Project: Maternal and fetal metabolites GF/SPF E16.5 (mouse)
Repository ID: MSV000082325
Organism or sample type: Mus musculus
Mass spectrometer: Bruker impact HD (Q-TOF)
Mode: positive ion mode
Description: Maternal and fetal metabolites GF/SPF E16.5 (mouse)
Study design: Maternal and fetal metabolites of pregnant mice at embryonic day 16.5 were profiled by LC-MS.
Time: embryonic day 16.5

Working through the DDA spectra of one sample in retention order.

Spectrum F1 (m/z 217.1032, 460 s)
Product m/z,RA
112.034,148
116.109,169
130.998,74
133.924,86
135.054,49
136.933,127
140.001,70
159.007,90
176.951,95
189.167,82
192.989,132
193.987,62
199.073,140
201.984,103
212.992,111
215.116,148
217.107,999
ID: No confident match or formula.

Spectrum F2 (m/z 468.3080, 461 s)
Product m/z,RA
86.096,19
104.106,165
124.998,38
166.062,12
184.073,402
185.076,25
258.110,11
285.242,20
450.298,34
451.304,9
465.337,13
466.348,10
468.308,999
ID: Fragments are those of a lysophosphatidylcholine. Mass fits LPC 14:0, C22H46NO7P, as [M+H]+.
Annotated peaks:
  86.096 C5H12N+
  104.106 C5H14NO+
  124.998 C2H6O4P+
  184.073 C5H15NO4P+
  285.242 C17H33O3+
  450.298 C22H45NO6P+ (H2O lost)
  468.308 C22H47NO7P+ precursor

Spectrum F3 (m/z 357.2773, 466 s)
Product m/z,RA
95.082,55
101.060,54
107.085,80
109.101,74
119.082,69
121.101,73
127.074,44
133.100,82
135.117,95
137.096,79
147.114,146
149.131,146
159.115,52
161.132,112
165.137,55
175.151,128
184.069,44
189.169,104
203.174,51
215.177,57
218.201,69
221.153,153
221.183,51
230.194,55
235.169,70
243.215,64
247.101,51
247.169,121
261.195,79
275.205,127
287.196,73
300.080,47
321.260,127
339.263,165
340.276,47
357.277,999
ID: The ion is C24H37O2+. Estimated probability 0.98.
Annotated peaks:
  101.060 C5H9O2+
  107.085 C8H11+
  109.101 C8H13+
  121.101 C9H13+
  127.074 C7H11O2+
  133.100 C10H13+
  135.117 C10H15+
  137.096 C9H13O+
  147.114 C11H15+
  149.131 C11H17+
  159.115 C12H15+
  161.132 C12H17+
  215.177 C16H23+
  221.153 C14H21O2+
  235.169 C15H23O2+
  247.169 C16H23O2+
  287.196 C19H27O2+ (C5H10 lost)
  339.263 C24H35O+ (H2O lost)
  357.277 C24H37O2+ precursor
